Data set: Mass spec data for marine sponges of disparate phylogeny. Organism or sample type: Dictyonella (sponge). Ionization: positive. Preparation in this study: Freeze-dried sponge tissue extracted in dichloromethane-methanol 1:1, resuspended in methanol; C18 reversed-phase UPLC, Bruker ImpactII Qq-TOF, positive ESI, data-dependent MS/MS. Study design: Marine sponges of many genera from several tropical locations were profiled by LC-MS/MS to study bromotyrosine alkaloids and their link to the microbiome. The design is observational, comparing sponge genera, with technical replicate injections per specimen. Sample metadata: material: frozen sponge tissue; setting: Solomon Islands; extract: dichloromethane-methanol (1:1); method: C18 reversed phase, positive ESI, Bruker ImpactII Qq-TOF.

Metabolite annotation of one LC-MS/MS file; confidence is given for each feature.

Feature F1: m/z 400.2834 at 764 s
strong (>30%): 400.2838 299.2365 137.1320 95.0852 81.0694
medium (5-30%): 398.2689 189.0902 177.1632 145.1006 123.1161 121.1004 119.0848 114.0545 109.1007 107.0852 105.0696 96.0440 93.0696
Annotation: Ion formula probably C25H38NO3+. (p = 0.87).
Annotated peaks: m/z 400.2838 C25H38NO3+ precursor | m/z 299.2365 C21H31O+ | m/z 189.0902 C12H13O2+ | m/z 177.1632 C13H21+ | m/z 145.1006 C11H13+ | m/z 123.1161 C9H15+ | m/z 121.1004 C9H13+ | m/z 119.0848 C9H11+ | m/z 114.0545 C5H8NO2+ | m/z 109.1007 C8H13+ | m/z 107.0852 C8H11+ | m/z 105.0696 C8H9+ | m/z 96.0440 C5H6NO+ | m/z 95.0852 C7H11+ | m/z 93.0696 C7H9+ | m/z 81.0694 C6H9+

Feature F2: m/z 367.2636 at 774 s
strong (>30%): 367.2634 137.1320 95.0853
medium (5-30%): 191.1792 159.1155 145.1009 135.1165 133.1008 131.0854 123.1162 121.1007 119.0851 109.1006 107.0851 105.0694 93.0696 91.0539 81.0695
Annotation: Ion formula probably C25H35O2+. This ion alone may not settle the call. (p = 0.86).
Annotated peaks: m/z 367.2634 C25H35O2+ precursor | m/z 191.1792 C14H23+ | m/z 159.1155 C12H15+ | m/z 145.1009 C11H13+ | m/z 135.1165 C10H15+ | m/z 133.1008 C10H13+ | m/z 131.0854 C10H11+ | m/z 123.1162 C9H15+ | m/z 121.1007 C9H13+ | m/z 119.0851 C9H11+ | m/z 109.1006 C8H13+ | m/z 107.0851 C8H11+ | m/z 105.0694 C8H9+ | m/z 95.0853 C7H11+ | m/z 93.0696 C7H9+ | m/z 91.0539 C7H7+ | m/z 81.0695 C6H9+

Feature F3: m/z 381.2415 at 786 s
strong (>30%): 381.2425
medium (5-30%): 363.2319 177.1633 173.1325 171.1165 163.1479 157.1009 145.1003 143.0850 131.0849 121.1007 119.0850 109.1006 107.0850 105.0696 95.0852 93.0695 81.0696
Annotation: Ion formula probably C25H33O3+. (p = 0.84).
Annotated peaks: m/z 381.2425 C25H33O3+ precursor | m/z 363.2319 C25H31O2+ (loss of H2O) | m/z 177.1633 C13H21+ | m/z 173.1325 C13H17+ | m/z 171.1165 C13H15+ | m/z 163.1479 C12H19+ | m/z 157.1009 C12H13+ | m/z 145.1003 C11H13+ | m/z 143.0850 C11H11+ | m/z 131.0849 C10H11+ | m/z 121.1007 C9H13+ | m/z 119.0850 C9H11+ | m/z 109.1006 C8H13+ | m/z 107.0850 C8H11+ | m/z 105.0696 C8H9+ | m/z 95.0852 C7H11+ | m/z 93.0695 C7H9+ | m/z 81.0696 C6H9+

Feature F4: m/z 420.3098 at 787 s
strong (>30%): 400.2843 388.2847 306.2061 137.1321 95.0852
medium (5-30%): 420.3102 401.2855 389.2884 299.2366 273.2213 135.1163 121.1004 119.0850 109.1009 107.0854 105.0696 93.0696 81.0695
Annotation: Composition C25H42NO4+; not identified further. (p = 0.90).
Annotated peaks: m/z 420.3102 C25H42NO4+ precursor | m/z 388.2847 C24H38NO3+ (loss of CH4O) | m/z 306.2061 C18H28NO3+ | m/z 299.2366 C21H31O+ | m/z 273.2213 C19H29O+ | m/z 135.1163 C10H15+ | m/z 121.1004 C9H13+ | m/z 119.0850 C9H11+ | m/z 109.1009 C8H13+ | m/z 107.0854 C8H11+ | m/z 105.0696 C8H9+ | m/z 95.0852 C7H11+ | m/z 93.0696 C7H9+ | m/z 81.0695 C6H9+

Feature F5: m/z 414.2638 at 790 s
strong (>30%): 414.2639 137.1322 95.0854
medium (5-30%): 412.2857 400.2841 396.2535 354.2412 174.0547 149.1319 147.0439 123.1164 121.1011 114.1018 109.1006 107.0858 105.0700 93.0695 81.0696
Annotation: Composition C25H36NO4+; not identified further. (p = 0.99).
Annotated peaks: m/z 414.2639 C25H36NO4+ precursor | m/z 396.2535 C25H34NO3+ (loss of H2O) | m/z 354.2412 C23H32NO2+ (loss of C2H4O2) | m/z 174.0547 C10H8NO2+ | m/z 149.1319 C11H17+ | m/z 147.0439 C9H7O2+ | m/z 123.1164 C9H15+ | m/z 121.1011 C9H13+ | m/z 109.1006 C8H13+ | m/z 107.0858 C8H11+ | m/z 105.0700 C8H9+ | m/z 95.0854 C7H11+ | m/z 93.0695 C7H9+ | m/z 81.0696 C6H9+
